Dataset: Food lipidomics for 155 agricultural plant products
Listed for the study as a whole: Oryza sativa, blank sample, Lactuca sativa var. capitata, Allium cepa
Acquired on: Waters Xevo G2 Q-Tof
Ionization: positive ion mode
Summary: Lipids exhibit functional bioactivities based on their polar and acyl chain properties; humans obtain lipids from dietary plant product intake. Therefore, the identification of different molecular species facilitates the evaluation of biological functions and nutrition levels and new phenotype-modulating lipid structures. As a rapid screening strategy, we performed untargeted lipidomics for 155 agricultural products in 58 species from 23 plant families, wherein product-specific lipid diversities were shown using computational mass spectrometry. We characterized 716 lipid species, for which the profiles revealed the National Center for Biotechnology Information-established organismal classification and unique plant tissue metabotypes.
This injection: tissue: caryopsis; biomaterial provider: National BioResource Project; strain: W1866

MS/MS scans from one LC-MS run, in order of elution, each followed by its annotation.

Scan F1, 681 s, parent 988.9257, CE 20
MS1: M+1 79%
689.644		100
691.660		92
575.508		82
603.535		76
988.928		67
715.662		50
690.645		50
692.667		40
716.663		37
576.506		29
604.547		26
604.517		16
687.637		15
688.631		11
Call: Lipid: TG 60:2 (C63H118O6, [M+NH4]+). Sum composition; the individual chains are not resolved.
Fragment ions: m/z 603.535 C39H71O4+ | m/z 689.644 C45H85O4+ | m/z 691.660 C45H87O4+ | m/z 715.662 C47H87O4+ | m/z 988.928 C63H122NO6+ precursor

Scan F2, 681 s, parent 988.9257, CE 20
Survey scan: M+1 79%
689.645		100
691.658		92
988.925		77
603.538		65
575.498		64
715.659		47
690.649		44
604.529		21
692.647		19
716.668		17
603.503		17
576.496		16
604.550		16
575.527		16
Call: Ion formula C63H122NO6+; adduct and structure open. Likely class: Glycerolipids. Estimated probability 0.99.
Fragment ions: m/z 576.496 C36H66NO4+ | m/z 604.529 C38H70NO4+ | m/z 604.550 C35H74NO6+ | m/z 689.645 C45H85O4+ | m/z 691.658 C45H87O4+ | m/z 715.659 C47H87O4+ | m/z 716.668 C47H88O4+• | m/z 988.925 C63H122NO6+ precursor

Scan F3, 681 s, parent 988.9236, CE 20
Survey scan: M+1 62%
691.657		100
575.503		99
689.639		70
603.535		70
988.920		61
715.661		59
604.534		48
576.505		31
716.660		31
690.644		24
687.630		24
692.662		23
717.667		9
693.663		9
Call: [M+NH4]+ of TG 60:2, C63H118O6 (rule-based lipid annotation).
Fragment ions: m/z 575.503 C37H67O4+ | m/z 603.535 C39H71O4+ | m/z 687.630 C45H83O4+ | m/z 691.657 C45H87O4+ | m/z 715.661 C47H87O4+ | m/z 988.920 C63H122NO6+ precursor

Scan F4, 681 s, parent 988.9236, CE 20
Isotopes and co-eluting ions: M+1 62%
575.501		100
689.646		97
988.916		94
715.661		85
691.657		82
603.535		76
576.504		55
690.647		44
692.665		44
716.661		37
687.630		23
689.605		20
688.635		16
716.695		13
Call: Level 3: TG 60:2 | C63H118O6 | [M+NH4]+.
Fragment ions: m/z 575.501 C37H67O4+ | m/z 603.535 C39H71O4+ | m/z 687.630 C45H83O4+ | m/z 688.635 C45H84O4+• | m/z 689.605 C44H81O5+ | m/z 689.646 C45H85O4+ | m/z 691.657 C45H87O4+ | m/z 715.661 C47H87O4+ | m/z 716.695 C47H90NO3+ | m/z 988.916 C63H122NO6+ precursor

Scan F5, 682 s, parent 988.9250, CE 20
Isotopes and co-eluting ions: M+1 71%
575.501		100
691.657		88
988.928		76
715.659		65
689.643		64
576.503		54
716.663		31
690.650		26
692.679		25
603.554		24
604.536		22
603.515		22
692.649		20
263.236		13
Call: Lipid: TG 60:2 (C63H118O6, [M+NH4]+).
Fragment ions: m/z 263.236 C18H31O+ | m/z 575.501 C37H67O4+ | m/z 603.554 C36H75O6+ | m/z 689.643 C45H85O4+ | m/z 691.657 C45H87O4+ | m/z 715.659 C47H87O4+ | m/z 988.928 C63H122NO6+ precursor

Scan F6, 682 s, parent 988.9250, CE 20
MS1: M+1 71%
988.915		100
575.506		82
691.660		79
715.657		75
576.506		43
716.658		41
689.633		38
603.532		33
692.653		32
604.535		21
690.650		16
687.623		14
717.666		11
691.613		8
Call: Level 4: C63H122NO6+.
Fragment ions: m/z 575.506 C37H67O4+ | m/z 603.532 C39H71O4+ | m/z 689.633 C44H83NO4+• | m/z 691.613 C43H81NO5+• | m/z 691.660 C45H87O4+ | m/z 692.653 C44H86NO4+ | m/z 715.657 C47H87O4+ | m/z 716.658 C46H86NO4+ | m/z 717.666 C46H87NO4+• | m/z 988.915 C63H122NO6+ precursor

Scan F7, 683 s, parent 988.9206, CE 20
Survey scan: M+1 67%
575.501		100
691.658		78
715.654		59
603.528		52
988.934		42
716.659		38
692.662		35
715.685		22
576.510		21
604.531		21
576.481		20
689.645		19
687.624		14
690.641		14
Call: Ion formula C63H122NO6+; adduct and structure open. Estimated probability 0.99.
Fragment ions: m/z 575.501 C37H67O4+ | m/z 576.510 C37H68O4+• | m/z 689.645 C45H85O4+ | m/z 690.641 C44H84NO4+ | m/z 691.658 C45H87O4+ | m/z 715.685 C47H89NO3+• | m/z 716.659 C46H86NO4+ | m/z 988.934 C63H122NO6+ precursor

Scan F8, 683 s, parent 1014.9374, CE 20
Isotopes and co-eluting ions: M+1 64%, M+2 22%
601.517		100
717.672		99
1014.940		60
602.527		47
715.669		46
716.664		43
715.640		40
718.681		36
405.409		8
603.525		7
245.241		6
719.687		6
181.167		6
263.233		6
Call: Ion formula C65H124NO6+; adduct and structure open. Likely class: Glycerolipids. Estimated probability 0.98.
Fragment ions: m/z 405.409 C28H53O+ | m/z 601.517 C39H69O4+ | m/z 602.527 C39H70O4+• | m/z 716.664 C47H88O4+• | m/z 719.687 C47H91O4+ | m/z 1014.940 C65H124NO6+ precursor

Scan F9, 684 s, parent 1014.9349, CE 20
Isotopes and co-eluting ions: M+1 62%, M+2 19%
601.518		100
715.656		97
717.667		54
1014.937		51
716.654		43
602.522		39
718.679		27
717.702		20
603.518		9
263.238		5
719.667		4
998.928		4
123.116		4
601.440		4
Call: Ion formula C65H124NO6+; adduct and structure open. Likely class: Glycerolipids. Estimated probability 0.98.
Fragment ions: m/z 263.238 C18H31O+ | m/z 601.518 C39H69O4+ | m/z 715.656 C47H87O4+ | m/z 716.654 C46H86NO4+ | m/z 1014.937 C65H124NO6+ precursor

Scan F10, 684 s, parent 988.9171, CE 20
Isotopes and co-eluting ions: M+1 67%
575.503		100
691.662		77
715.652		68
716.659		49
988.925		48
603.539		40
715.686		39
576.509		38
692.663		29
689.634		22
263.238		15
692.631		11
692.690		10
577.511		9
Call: No annotation.

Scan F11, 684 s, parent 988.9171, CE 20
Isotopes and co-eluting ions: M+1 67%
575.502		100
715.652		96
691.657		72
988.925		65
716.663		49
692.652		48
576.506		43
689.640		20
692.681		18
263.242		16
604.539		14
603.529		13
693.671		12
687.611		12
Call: Unknown.

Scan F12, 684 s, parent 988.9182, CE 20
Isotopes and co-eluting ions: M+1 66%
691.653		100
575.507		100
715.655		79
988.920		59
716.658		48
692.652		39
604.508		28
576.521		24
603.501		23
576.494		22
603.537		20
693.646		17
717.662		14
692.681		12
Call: Not annotated.

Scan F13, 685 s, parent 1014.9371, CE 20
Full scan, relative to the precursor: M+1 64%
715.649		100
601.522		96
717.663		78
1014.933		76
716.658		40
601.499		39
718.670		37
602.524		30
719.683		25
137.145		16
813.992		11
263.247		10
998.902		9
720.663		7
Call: Unassigned.

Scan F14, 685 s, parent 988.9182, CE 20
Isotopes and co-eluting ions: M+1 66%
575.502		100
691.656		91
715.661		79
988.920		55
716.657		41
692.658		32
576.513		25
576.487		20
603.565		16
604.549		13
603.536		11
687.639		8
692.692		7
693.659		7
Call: Unknown.

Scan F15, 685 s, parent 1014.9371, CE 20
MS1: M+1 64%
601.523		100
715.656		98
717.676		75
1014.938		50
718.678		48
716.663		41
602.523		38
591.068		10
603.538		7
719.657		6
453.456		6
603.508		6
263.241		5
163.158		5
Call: triacylglycerol; TG 62:3; C65H120O6; [M+NH4]+.
Fragment ions: m/z 603.538 C39H71O4+ | m/z 717.676 C47H89O4+ | m/z 719.657 C46H87O5+ | m/z 1014.938 C65H124NO6+ precursor

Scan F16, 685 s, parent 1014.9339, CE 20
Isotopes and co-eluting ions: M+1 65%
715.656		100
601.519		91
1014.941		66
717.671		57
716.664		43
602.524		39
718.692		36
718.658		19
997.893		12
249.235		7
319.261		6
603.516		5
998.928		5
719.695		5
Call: Not annotated.

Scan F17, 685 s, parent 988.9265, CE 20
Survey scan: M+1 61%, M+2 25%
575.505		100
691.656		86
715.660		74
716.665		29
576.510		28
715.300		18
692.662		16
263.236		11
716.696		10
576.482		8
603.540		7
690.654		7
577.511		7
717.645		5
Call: triacylglycerol; TG 60:2; C63H118O6; [M+NH4]+.
Fragment ions: m/z 263.236 C18H31O+ | m/z 575.505 C37H67O4+ | m/z 715.660 C47H87O4+

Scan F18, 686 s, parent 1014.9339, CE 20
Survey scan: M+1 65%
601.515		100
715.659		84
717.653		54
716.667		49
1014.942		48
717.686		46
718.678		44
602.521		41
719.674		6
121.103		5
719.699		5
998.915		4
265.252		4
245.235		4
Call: No confident match or formula.

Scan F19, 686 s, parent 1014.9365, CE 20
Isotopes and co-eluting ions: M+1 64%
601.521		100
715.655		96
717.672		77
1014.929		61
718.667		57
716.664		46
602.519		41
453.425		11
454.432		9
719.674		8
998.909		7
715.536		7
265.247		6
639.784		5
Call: The ion is best explained as C65H124NO6+.
Fragment ions: m/z 601.521 C39H69O4+ | m/z 717.672 C47H89O4+ | m/z 718.667 C46H88NO4+ | m/z 998.909 C64H120NO6+ loss of CH4

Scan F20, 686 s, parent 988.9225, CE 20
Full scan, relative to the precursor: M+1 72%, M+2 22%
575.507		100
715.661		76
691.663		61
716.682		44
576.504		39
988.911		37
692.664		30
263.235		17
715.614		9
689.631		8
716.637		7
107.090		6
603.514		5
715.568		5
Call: Lipid: TG 60:2 (C63H118O6, [M+NH4]+).
Fragment ions: m/z 691.663 C45H87O4+ | m/z 715.661 C47H87O4+

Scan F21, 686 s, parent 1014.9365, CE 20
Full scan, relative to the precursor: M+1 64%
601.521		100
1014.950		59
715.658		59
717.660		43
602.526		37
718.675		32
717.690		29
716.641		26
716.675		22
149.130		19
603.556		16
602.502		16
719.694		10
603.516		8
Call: Ion formula C65H124NO6+; adduct and structure open. Likely class: Glycerolipids. Estimated probability 0.99.
Fragment ions: m/z 601.521 C39H69O4+ | m/z 603.556 C36H75O6+ | m/z 715.658 C47H87O4+ | m/z 716.675 C43H90NO6+ | m/z 717.660 C46H87NO4+• | m/z 1014.950 C65H124NO6+ precursor

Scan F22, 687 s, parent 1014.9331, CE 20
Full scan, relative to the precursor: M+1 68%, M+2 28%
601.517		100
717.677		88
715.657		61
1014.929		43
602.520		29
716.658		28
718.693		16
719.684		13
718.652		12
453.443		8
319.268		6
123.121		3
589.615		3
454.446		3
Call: Ion formula C65H124NO6+; adduct and structure open. Estimated probability 0.98.
Fragment ions: m/z 601.517 C39H69O4+ | m/z 715.657 C47H87O4+ | m/z 717.677 C47H89O4+

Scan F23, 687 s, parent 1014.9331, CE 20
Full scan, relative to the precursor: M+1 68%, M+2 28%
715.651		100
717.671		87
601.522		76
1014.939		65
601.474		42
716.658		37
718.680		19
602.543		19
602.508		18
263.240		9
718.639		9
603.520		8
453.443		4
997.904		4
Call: Ion formula C65H124NO6+; adduct and structure open. Likely class: Glycerolipids. Estimated probability 1.00.
Fragment ions: m/z 453.443 C33H57+ | m/z 601.522 C39H69O4+ | m/z 715.651 C46H85NO4+• | m/z 716.658 C46H86NO4+ | m/z 1014.939 C65H124NO6+ precursor

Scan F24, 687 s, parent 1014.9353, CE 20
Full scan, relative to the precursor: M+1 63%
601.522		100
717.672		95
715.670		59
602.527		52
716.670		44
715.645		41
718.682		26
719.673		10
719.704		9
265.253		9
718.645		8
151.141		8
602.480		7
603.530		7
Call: Ion formula C65H124NO6+; adduct and structure open. Likely class: Glycerolipids. Estimated probability 0.98.
Fragment ions: m/z 265.253 C18H33O+ | m/z 601.522 C39H69O4+ | m/z 602.527 C39H70O4+• | m/z 715.645 C46H85NO4+• | m/z 716.670 C47H88O4+•

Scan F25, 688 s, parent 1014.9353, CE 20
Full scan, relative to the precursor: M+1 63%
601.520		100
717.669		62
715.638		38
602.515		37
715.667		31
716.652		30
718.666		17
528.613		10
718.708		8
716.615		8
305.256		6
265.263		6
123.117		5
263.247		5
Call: Ion formula C65H124NO6+; adduct and structure open. Estimated probability 0.98.
Fragment ions: m/z 123.117 C9H15+ | m/z 601.520 C39H69O4+ | m/z 602.515 C38H68NO4+ | m/z 716.652 C46H86NO4+ | m/z 718.708 C47H92NO3+

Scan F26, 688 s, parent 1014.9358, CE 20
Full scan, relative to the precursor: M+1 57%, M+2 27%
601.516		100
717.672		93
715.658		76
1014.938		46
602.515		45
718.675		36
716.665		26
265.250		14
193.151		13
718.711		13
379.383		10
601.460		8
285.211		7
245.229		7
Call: Ion formula C65H124NO6+; adduct and structure open. Likely class: Glycerolipids. Estimated probability 0.98.
Fragment ions: m/z 601.516 C39H69O4+ | m/z 602.515 C38H68NO4+ | m/z 715.658 C47H87O4+ | m/z 716.665 C47H88O4+• | m/z 717.672 C47H89O4+ | m/z 718.711 C47H92NO3+ | m/z 1014.938 C65H124NO6+ precursor

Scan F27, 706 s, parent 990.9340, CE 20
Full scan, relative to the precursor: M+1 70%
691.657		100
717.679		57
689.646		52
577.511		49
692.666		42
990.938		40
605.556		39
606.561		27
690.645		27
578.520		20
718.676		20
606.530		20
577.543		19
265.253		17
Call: Unknown.

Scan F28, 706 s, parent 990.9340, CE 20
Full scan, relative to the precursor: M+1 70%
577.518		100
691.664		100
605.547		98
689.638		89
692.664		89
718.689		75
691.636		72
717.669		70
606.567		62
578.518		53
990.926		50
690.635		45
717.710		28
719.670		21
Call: Not annotated.

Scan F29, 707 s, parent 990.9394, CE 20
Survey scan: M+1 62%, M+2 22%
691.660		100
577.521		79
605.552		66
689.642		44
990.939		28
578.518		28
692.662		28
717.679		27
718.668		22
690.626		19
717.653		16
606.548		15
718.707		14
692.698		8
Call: Ion formula C63H124NO6+; adduct and structure open. Likely class: Glycerolipids. Estimated probability 1.00.
Fragment ions: m/z 577.521 C37H69O4+ | m/z 605.552 C39H73O4+ | m/z 606.548 C38H72NO4+ | m/z 689.642 C45H85O4+ | m/z 691.660 C45H87O4+ | m/z 717.679 C47H89O4+ | m/z 718.668 C46H88NO4+ | m/z 718.707 C47H92NO3+ | m/z 990.939 C63H124NO6+ precursor

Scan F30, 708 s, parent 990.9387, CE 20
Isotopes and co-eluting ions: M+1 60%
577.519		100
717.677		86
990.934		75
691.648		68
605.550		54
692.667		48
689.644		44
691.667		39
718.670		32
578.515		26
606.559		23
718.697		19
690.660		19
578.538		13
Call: The ion is best explained as C63H124NO6+.
Fragment ions: m/z 577.519 C37H69O4+ | m/z 578.515 C36H68NO4+ | m/z 605.550 C39H73O4+ | m/z 689.644 C45H85O4+ | m/z 717.677 C47H89O4+ | m/z 718.670 C46H88NO4+ | m/z 990.934 C63H124NO6+ precursor
